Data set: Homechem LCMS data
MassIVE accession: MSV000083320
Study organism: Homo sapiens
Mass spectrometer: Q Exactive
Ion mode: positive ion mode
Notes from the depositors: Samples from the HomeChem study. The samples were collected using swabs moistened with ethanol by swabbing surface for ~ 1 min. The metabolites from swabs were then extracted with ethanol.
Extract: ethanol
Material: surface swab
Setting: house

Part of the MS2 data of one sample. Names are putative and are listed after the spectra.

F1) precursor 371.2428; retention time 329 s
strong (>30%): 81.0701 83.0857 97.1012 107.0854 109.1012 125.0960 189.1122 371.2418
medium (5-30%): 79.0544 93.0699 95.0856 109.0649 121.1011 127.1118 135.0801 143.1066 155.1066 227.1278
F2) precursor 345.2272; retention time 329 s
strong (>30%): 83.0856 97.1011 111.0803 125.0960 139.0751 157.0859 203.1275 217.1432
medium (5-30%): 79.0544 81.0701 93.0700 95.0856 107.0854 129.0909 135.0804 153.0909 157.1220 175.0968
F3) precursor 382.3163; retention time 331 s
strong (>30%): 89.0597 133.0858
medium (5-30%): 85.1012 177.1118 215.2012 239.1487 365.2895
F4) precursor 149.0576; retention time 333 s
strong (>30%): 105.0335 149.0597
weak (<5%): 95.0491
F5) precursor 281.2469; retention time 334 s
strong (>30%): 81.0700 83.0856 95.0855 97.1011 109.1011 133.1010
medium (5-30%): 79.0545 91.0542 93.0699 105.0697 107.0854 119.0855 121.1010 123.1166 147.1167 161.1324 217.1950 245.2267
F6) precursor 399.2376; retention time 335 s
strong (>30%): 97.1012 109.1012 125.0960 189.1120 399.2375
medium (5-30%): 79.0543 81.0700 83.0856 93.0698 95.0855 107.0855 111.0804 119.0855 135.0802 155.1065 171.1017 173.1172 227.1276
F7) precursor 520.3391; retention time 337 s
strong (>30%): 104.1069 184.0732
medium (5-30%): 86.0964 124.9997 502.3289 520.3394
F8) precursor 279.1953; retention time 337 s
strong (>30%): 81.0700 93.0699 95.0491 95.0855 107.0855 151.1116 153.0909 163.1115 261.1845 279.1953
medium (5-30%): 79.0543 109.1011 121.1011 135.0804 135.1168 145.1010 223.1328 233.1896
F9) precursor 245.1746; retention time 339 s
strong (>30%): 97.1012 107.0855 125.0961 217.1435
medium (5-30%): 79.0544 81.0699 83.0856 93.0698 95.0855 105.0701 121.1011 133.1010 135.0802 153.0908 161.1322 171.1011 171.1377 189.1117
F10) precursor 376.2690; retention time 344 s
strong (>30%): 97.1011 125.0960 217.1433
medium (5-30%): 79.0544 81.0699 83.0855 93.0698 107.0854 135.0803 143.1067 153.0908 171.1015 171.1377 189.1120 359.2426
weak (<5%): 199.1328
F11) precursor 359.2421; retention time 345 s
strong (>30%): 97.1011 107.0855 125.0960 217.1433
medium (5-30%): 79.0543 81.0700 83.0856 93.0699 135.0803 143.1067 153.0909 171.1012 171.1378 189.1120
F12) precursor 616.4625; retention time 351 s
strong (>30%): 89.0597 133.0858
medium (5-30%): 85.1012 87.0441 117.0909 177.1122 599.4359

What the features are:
F1 (371.2428): Tentative composition C20H35O6+.
Peak formulas, by exact mass: m/z 79.0544 C6H7+; m/z 81.0701 C6H9+; m/z 83.0857 C6H11+; m/z 93.0699 C7H9+; m/z 95.0856 C7H11+; m/z 97.1012 C7H13+; m/z 107.0854 C8H11+; m/z 109.0649 C7H9O+; m/z 109.1012 C8H13+; m/z 121.1011 C9H13+; m/z 125.0960 C8H13O+; m/z 127.1118 C8H15O+; m/z 135.0801 C9H11O+; m/z 143.1066 C8H15O2+; m/z 155.1066 C9H15O2+; m/z 189.1122 C9H17O4+; m/z 227.1278 C12H19O4+; m/z 371.2418 C20H35O6+ (precursor)
F2 (345.2272): C18H33O6+; most likely C18H32O6 as [M+H]+. No structure assigned. Estimated probability 0.96.
Peak formulas, by exact mass: m/z 79.0544 C6H7+; m/z 81.0701 C6H9+; m/z 83.0856 C6H11+; m/z 93.0700 C7H9+; m/z 95.0856 C7H11+; m/z 97.1011 C7H13+; m/z 107.0854 C8H11+; m/z 111.0803 C7H11O+; m/z 125.0960 C8H13O+; m/z 129.0909 C7H13O2+; m/z 135.0804 C9H11O+; m/z 139.0751 C8H11O2+; m/z 153.0909 C9H13O2+; m/z 157.0859 C8H13O3+; m/z 157.1220 C9H17O2+; m/z 175.0968 C8H15O4+; m/z 203.1275 C10H19O4+; m/z 217.1432 C11H21O4+
F3 (382.3163): C19H44NO6+; most likely C19H40O6 as [M+NH4]+. No structure assigned.
Peak formulas, by exact mass: m/z 85.1012 C6H13+; m/z 89.0597 C4H9O2+; m/z 133.0858 C6H13O3+; m/z 177.1118 C8H17O4+; m/z 239.1487 C10H23O6+; m/z 365.2895 C19H41O6+ (NH3 lost)
Ranked candidates for C19H40O6 [M+NH4]+: 3,6,9,12,15-Pentaoxatetracosan-1-ol, CCCCCCCCCOCCOCCOCCOCCOCCO 0.30; CC(C)CCCCCCOCCOCCOCCOCCOCCO 0.05; CCCCCC(C)CCOCCOCCOCCOCCOCCO 0.03; other 0.62
F4 (149.0576): No annotation.
F5 (281.2469): The ion is C18H33O2+.
Peak formulas, by exact mass: m/z 79.0545 C6H7+; m/z 81.0700 C6H9+; m/z 83.0856 C6H11+; m/z 91.0542 C7H7+; m/z 93.0699 C7H9+; m/z 95.0855 C7H11+; m/z 97.1011 C7H13+; m/z 105.0697 C8H9+; m/z 107.0854 C8H11+; m/z 109.1011 C8H13+; m/z 119.0855 C9H11+; m/z 121.1010 C9H13+; m/z 123.1166 C9H15+; m/z 133.1010 C10H13+; m/z 147.1167 C11H15+; m/z 217.1950 C16H25+ (C2H8O2 lost); m/z 245.2267 C18H29+ (2 H2O lost)
F6 (399.2376): The ion is C21H35O7+. Possibly formed in the source.
Peak formulas, by exact mass: m/z 79.0543 C6H7+; m/z 81.0700 C6H9+; m/z 83.0856 C6H11+; m/z 93.0698 C7H9+; m/z 95.0855 C7H11+; m/z 97.1012 C7H13+; m/z 107.0855 C8H11+; m/z 109.1012 C8H13+; m/z 111.0804 C7H11O+; m/z 119.0855 C9H11+; m/z 125.0960 C8H13O+; m/z 135.0802 C9H11O+; m/z 155.1065 C9H15O2+; m/z 171.1017 C9H15O3+; m/z 173.1172 C9H17O3+; m/z 189.1120 C9H17O4+; m/z 227.1276 C12H19O4+; m/z 399.2375 C21H35O7+ (precursor)
F7 (520.3391): Level 3: LPC 18:2 | C26H50NO7P | [M+H]+.
Peak formulas, by exact mass: m/z 86.0964 C5H12N+; m/z 104.1069 C5H14NO+; m/z 124.9997 C2H6O4P+; m/z 184.0732 C5H15NO4P+; m/z 502.3289 C26H49NO6P+ (H2O lost); m/z 520.3394 C26H51NO7P+ (precursor)
F8 (279.1953): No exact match. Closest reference: FA 18:3;O2 ([M+H-H2O]+ 293.2111), shifted by -14.0157 (-CH2). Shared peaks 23, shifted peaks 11. That gives C17H27O3+. The scaffold is a hypothesis.
Peak formulas, by exact mass: m/z 79.0543 C6H7+; m/z 81.0700 C6H9+; m/z 93.0699 C7H9+; m/z 95.0491 C6H7O+; m/z 95.0855 C7H11+; m/z 107.0855 C8H11+; m/z 109.1011 C8H13+; m/z 121.1011 C9H13+; m/z 135.0804 C9H11O+; m/z 135.1168 C10H15+; m/z 145.1010 C11H13+; m/z 151.1116 C10H15O+; m/z 153.0909 C9H13O2+; m/z 163.1115 C11H15O+; m/z 223.1328 C13H19O3+ (C4H8 lost); m/z 261.1845 C17H25O2+ (H2O lost); m/z 279.1953 C17H27O3+ (precursor)
F9 (245.1746): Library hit: Diethyl azelate; C13H24O4; [M+H]+; CCOC(=O)CCCCCCCC(=O)OCC.
Peak formulas, by exact mass: m/z 81.0699 C6H9+; m/z 83.0856 C6H11+; m/z 93.0698 C7H9+; m/z 95.0855 C7H11+; m/z 97.1012 C7H13+; m/z 107.0855 C8H11+; m/z 125.0961 C8H13O+; m/z 171.1011 C9H15O3+ (C4H10O lost); m/z 171.1377 C10H19O2+ (piece *CCCCCCCC(=O)OCC); m/z 217.1435 C11H21O4+ (C2H4 lost)
F10 (376.2690): C19H38NO6+; most likely C19H34O6 as [M+NH4]+. No structure assigned.
Peak formulas, by exact mass: m/z 79.0544 C6H7+; m/z 81.0699 C6H9+; m/z 83.0855 C6H11+; m/z 93.0698 C7H9+; m/z 97.1011 C7H13+; m/z 107.0854 C8H11+; m/z 125.0960 C8H13O+; m/z 135.0803 C9H11O+; m/z 143.1067 C8H15O2+; m/z 153.0908 C9H13O2+; m/z 171.1015 C9H15O3+; m/z 171.1377 C10H19O2+; m/z 189.1120 C9H17O4+; m/z 199.1328 C11H19O3+; m/z 217.1433 C11H21O4+; m/z 359.2426 C19H35O6+ (NH3 lost)
Ranked candidates for C19H34O6 [M+NH4]+: CCOC(=O)CCCCCCCC(=O)OCCCCCCCC(=O)O (in silico) 0.17; CCOC(=O)CCCCCCCOC(=O)CCCCCCCC(=O)O (in silico) 0.03; other 0.80
F11 (359.2421): C19H35O6+; most likely C19H34O6 as [M+H]+. No structure assigned. Likely class: Fatty Acyls.
Peak formulas, by exact mass: m/z 79.0543 C6H7+; m/z 81.0700 C6H9+; m/z 83.0856 C6H11+; m/z 93.0699 C7H9+; m/z 97.1011 C7H13+; m/z 107.0855 C8H11+; m/z 125.0960 C8H13O+; m/z 135.0803 C9H11O+; m/z 143.1067 C8H15O2+; m/z 153.0909 C9H13O2+; m/z 171.1012 C9H15O3+; m/z 171.1378 C10H19O2+; m/z 189.1120 C9H17O4+; m/z 217.1433 C11H21O4+
Ranked candidates for C19H34O6 [M+H]+: CCOC(=O)CCCCCCCC(=O)OCCCCCCCC(=O)O (in silico) 0.15; CCOC(=O)CCCCCCCOC(=O)CCCCCCCC(=O)O (in silico) 0.04; other 0.81
F12 (616.4625): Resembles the [M+NH4]+ spectrum of Polidocanol (CCCCCCCCCCCCOCCOCCOCCOCCOCCOCCOCCOCCOCCO, m/z 600.4681); the precursor differs by +O. 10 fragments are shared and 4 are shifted. So [M+NH4]+ of C30H62O11. Probably an extra oxygen (hydroxylated or oxidized form); the site is not known. Treat the relationship as a lead only.
Peak formulas, by exact mass: m/z 85.1012 C6H13+; m/z 87.0441 C4H7O2+; m/z 89.0597 C4H9O2+; m/z 117.0909 C6H13O2+; m/z 133.0858 C6H13O3+; m/z 177.1122 C8H17O4+; m/z 599.4359 C30H63O11+ (NH3 lost)
